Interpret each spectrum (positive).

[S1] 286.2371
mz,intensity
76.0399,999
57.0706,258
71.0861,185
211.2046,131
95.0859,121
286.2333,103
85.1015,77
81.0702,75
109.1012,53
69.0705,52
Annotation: [M+H]+, C16H31NO3, CCCCCCCCCCCCCC(=O)NCC(=O)O, Gly-C14:0 [level 2] Branching and double-bond position are not determined by this spectrum. Class: Carboxylic acids and derivatives. RT 731 s.
Peak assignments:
  57.0706 C4H9+
  69.0705 C5H9+
  71.0861 C5H11+
  76.0399 C2H6NO2+
  81.0702 C6H9+
  85.1015 C6H13+
  95.0859 C7H11+ loss of C9H21NO3
  109.1012 C8H13+ loss of C8H19NO3

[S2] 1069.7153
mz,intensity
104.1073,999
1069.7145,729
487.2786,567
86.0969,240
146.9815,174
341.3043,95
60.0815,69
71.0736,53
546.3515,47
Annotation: Composition C52H108N2NaO14P2+; not identified further. Likely class: Glycerophospholipids. Confidence 0.99. RT 759 s.
Peak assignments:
  60.0815 C3H10N+
  86.0969 C5H12N+
  104.1073 C5H14NO+
  146.9815 C2H5NaO4P+
  1069.7145 precursor

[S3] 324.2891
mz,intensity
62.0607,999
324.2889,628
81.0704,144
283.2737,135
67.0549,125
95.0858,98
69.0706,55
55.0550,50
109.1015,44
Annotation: [M+H]+ of NAE 18:2, C20H37NO2. Confidence 0.98. RT 780 s.
Peak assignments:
  55.0550 C4H7+
  62.0607 C2H8NO+
  67.0549 C5H7+
  69.0706 C5H9+
  81.0704 C6H9+
  95.0858 C7H11+
  109.1015 C8H13+
  324.2889 precursor

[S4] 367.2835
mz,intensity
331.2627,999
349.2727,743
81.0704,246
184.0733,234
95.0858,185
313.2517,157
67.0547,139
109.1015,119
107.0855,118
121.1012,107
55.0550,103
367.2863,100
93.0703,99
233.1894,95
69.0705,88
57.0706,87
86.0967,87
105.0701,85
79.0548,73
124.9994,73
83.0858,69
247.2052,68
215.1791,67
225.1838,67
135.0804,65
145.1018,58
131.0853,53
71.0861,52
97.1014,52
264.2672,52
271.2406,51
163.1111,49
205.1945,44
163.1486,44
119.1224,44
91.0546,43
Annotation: Composition C22H39O4+; not identified further. Confidence 0.99. RT 790 s.
Peak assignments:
  55.0550 C4H7+
  57.0706 C4H9+
  67.0547 C5H7+
  69.0705 C5H9+
  71.0861 C5H11+
  79.0548 C6H7+
  81.0704 C6H9+
  83.0858 C6H11+
  91.0546 C7H7+
  93.0703 C7H9+
  95.0858 C7H11+
  97.1014 C7H13+
  105.0701 C8H9+
  107.0855 C8H11+
  109.1015 C8H13+
  121.1012 C9H13+
  131.0853 C10H11+
  135.0804 C9H11O+
  145.1018 C11H13+
  163.1111 C11H15O+
  163.1486 C12H19+
  184.0733 C9H12O4+•
  331.2627 C22H35O2+ loss of 2 H2O
  367.2863 precursor
Possible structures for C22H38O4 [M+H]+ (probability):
  7-[2-(3-hydroxydec-1-enyl)-5-oxocyclopentyl]heptanoic acid, CCCCCCCC(O)C=CC1CCC(=O)C1CCCCCCC(=O)O 5%
  CCCCCCCCC=CCC1C(O)CC(=O)C1CCCCCC(=O)O 3%
  CCCCCC(O)C=CC1CCC(=O)C1CCCCC(C)(C)CC(=O)O 3%
  none of these 89%

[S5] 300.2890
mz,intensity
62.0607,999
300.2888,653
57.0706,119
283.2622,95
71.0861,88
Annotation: Putatively Palmitoylethanolamide (C18H37NO2, [M+H]+): C(CCCCCCC)CCCCCCCC(=O)NCCO The spectrum does not place double bonds or branches. Belongs to Organic acids and derivatives > Carboximidic acids and derivatives. RT 820 s.
Peak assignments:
  57.0706 C4H9+
  62.0607 C2H8NO+
  71.0861 C5H11+
  300.2888 precursor

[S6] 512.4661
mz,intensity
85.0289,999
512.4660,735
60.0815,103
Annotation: Composition C31H62NO4+; not identified further. Likely class: Fatty Acyls. Confidence 1.00. RT 825 s.
Peak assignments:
  60.0815 C3H10N+
  85.0289 C4H5O2+
  512.4660 precursor

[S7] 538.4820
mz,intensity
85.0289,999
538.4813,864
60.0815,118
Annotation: Composition C33H64NO4+; not identified further. Likely class: Fatty Acyls. Confidence 0.98. RT 826 s.
Peak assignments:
  60.0815 C3H10N+
  85.0289 C4H5O2+
  538.4813 precursor

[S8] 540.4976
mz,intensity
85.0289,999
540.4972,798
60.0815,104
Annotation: Lipid: CAR 26:0 (C33H65NO4, [M+H]+). RT 839 s.
Peak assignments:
  60.0815 C3H10N+
  85.0289 C4H5O2+
  540.4972 precursor

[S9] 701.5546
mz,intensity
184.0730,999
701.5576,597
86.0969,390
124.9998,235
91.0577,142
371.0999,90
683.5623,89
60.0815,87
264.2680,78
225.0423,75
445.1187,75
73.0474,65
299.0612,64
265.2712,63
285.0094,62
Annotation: [M+H]+ of SM 34:2;O2, C39H77N2O6P. Confidence 0.93. RT 866 s.
Peak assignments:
  60.0815 C3H10N+
  86.0969 C5H12N+
  124.9998 C2H6O4P+
  184.0730 C5H15NO4P+
  225.0423 C9H10N2O3P+
  701.5576 precursor

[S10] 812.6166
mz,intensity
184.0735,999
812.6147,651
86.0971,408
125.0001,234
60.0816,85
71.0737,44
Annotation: [M+H]+ of PC 38:3, C46H86NO8P. Confidence 0.98. RT 874 s.
Peak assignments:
  60.0816 C3H10N+
  86.0971 C5H12N+
  125.0001 C2H6O4P+
  184.0735 C5H15NO4P+
  812.6147 precursor

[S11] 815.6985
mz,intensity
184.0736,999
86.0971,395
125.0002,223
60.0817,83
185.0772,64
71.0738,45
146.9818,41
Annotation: [M+H]+ of SM 42:1;O2, C47H95N2O6P. Confidence 0.94. RT 879 s.
Peak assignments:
  60.0817 C3H10N+
  86.0971 C5H12N+
  125.0002 C2H6O4P+
  184.0736 C5H15NO4P+

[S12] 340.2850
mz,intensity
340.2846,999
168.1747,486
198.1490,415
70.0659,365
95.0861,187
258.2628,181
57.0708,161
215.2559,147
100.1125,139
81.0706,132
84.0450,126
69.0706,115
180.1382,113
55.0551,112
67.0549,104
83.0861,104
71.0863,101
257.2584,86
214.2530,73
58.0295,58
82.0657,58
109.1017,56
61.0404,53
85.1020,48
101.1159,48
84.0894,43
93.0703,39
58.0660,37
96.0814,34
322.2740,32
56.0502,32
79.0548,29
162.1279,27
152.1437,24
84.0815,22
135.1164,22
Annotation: Composition C20H38NO3+; not identified further. Confidence 0.99. RT 881 s.
Peak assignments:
  55.0551 C4H7+
  56.0502 C3H6N+
  57.0708 C4H9+
  58.0295 C2H4NO+
  58.0660 C3H8N+
  67.0549 C5H7+
  69.0706 C5H9+
  70.0659 C4H8N+
  71.0863 C5H11+
  79.0548 C6H7+
  81.0706 C6H9+
  82.0657 C5H8N+
  83.0861 C6H11+
  84.0450 C4H6NO+
  84.0815 C5H10N+
  85.1020 C6H13+
  93.0703 C7H9+
  95.0861 C7H11+
  96.0814 C6H10N+
  100.1125 C6H14N+
  109.1017 C8H13+
  135.1164 C10H15+
  152.1437 C10H18N+ loss of C10H20O3
  162.1279 C11H16N+ loss of C9H22O3
  168.1747 C11H22N+ loss of C9H16O3
  180.1382 C11H18NO+ loss of C9H20O2
  198.1490 C11H20NO2+ loss of C9H18O
  214.2530 C14H32N+ loss of C6H6O3
  322.2740 C20H36NO2+ loss of H2O
  340.2846 precursor

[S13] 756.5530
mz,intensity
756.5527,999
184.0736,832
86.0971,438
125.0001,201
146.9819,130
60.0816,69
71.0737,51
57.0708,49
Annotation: [M+H]+ of PC 34:3, C42H78NO8P. Confidence 0.97. RT 885 s.
Peak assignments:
  57.0708 C4H9+
  60.0816 C3H10N+
  86.0971 C5H12N+
  125.0001 C2H6O4P+
  184.0736 C5H15NO4P+
  756.5527 precursor

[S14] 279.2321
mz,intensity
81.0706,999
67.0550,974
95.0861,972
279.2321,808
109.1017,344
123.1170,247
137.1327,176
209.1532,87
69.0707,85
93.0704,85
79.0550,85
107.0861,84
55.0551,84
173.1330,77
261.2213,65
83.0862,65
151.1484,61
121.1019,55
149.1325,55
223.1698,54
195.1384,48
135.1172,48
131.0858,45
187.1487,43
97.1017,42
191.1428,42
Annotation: Composition C18H31O2+; not identified further. Likely class: Fatty Acyls. Confidence 1.00. RT 891 s.
Peak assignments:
  55.0551 C4H7+
  67.0550 C5H7+
  69.0707 C5H9+
  79.0550 C6H7+
  81.0706 C6H9+ loss of C12H22O2
  83.0862 C6H11+ loss of C12H20O2
  93.0704 C7H9+ loss of C11H22O2
  95.0861 C7H11+ loss of C11H20O2
  97.1017 C7H13+ loss of C11H18O2
  107.0861 C8H11+ loss of C10H20O2
  109.1017 C8H13+ loss of C10H18O2
  121.1019 C9H13+ loss of C9H18O2
  123.1170 C9H15+ loss of C9H16O2
  131.0858 C10H11+ loss of C8H20O2
  135.1172 C10H15+ loss of C8H16O2
  137.1327 C10H17+ loss of C8H14O2
  149.1325 C11H17+ loss of C7H14O2
  151.1484 C11H19+ loss of C7H12O2
  191.1428 C13H19O+ loss of C5H12O
  195.1384 C12H19O2+ loss of C6H12
  209.1532 C13H21O2+ loss of C5H10
  223.1698 C14H23O2+ loss of C4H8
  261.2213 C18H29O+ loss of H2O
  279.2321 precursor

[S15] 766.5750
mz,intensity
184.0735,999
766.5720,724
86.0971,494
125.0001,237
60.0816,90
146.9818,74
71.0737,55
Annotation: Composition C44H81NO7P+; not identified further. Likely class: Glycerophospholipids. Confidence 0.99. RT 893 s.
Peak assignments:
  60.0816 C3H10N+
  86.0971 C5H12N+
  125.0001 C2H6O4P+
  184.0735 C5H15NO4P+
  766.5720 precursor

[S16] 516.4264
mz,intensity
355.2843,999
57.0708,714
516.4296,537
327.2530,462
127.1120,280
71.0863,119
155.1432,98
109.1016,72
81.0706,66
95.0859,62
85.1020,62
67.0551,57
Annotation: C29H58NO6+; most likely C29H54O6 as [M+NH4]+. No structure assigned. Likely class: Glycerolipids. Confidence 0.99. RT 894 s.
Peak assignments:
  57.0708 C4H9+
  67.0551 C5H7+
  71.0863 C5H11+
  81.0706 C6H9+
  85.1020 C6H13+
  95.0859 C7H11+
  109.1016 C8H13+
  127.1120 C8H15O+
  155.1432 C10H19O+
  327.2530 C19H35O4+ loss of C10H23NO2
  355.2843 C21H39O4+ loss of C8H19NO2
  516.4296 precursor

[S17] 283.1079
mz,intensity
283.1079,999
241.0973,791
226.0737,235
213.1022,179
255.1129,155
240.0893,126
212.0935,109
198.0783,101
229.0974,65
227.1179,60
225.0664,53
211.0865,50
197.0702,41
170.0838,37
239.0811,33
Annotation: Composition C16H15N2O3+; not identified further. Confidence 0.99. RT 897 s.
Peak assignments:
  198.0783 C12H10N2O+•
  211.0865 C13H11N2O+ loss of C3H4O2
  213.1022 C13H13N2O+ loss of C3H2O2
  225.0664 C13H9N2O2+ loss of C3H6O
  226.0737 C13H10N2O2+•
  227.1179 C14H15N2O+ loss of C2O2
  229.0974 C13H13N2O2+ loss of C3H2O
  239.0811 C14H11N2O2+ loss of C2H4O
  240.0893 C14H12N2O2+•
  241.0973 C14H13N2O2+ loss of C2H2O
  255.1129 C15H15N2O2+ loss of CO
  283.1079 precursor

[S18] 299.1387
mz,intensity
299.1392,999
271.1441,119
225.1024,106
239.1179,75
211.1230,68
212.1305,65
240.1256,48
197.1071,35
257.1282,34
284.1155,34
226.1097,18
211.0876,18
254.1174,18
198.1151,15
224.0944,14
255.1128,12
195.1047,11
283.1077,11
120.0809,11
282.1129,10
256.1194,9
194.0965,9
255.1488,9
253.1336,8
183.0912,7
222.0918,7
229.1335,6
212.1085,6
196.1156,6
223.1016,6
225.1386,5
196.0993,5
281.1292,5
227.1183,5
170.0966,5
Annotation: Composition C17H19N2O3+; not identified further. Confidence 0.99. RT 898 s.
Peak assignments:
  120.0809 C8H10N+ loss of C9H9NO3
  170.0966 C12H12N+ loss of C5H7NO3
  183.0912 C12H11N2+ loss of C5H8O3
  194.0965 C14H12N+ loss of C3H7NO3
  197.1071 C13H13N2+ loss of C4H6O3
  198.1151 C13H14N2+•
  211.0876 C13H11N2O+ loss of C4H8O2
  211.1230 C14H15N2+ loss of C3H4O3
  212.1305 C14H16N2+•
  222.0918 C15H12NO+ loss of C2H7NO2
  224.0944 C14H12N2O+•
  225.1024 C14H13N2O+ loss of C3H6O2
  225.1386 C15H17N2+ loss of C2H2O3
  226.1097 C14H14N2O+•
  227.1183 C14H15N2O+ loss of C3H4O2
  229.1335 C14H17N2O+ loss of C3H2O2
  239.1179 C15H15N2O+ loss of C2H4O2
  240.1256 C15H16N2O+•
  253.1336 C16H17N2O+ loss of CH2O2
  254.1174 C16H16NO2+ loss of CH3NO
  255.1128 C15H15N2O2+ loss of C2H4O
  255.1488 C16H19N2O+ loss of CO2
  257.1282 C15H17N2O2+ loss of C2H2O
  271.1441 C16H19N2O2+ loss of CO
  281.1292 C17H17N2O2+ loss of H2O
  282.1129 C17H16NO3+ loss of NH3
  283.1077 C16H15N2O3+ loss of CH4
  284.1155 C16H16N2O3+•
  299.1392 precursor

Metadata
Organism: Homo sapiens
Study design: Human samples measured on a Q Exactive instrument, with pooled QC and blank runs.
Method: Q Exactive
Dataset: data grenoble-08-06-2020-blabla
Keywords: chu
Accession: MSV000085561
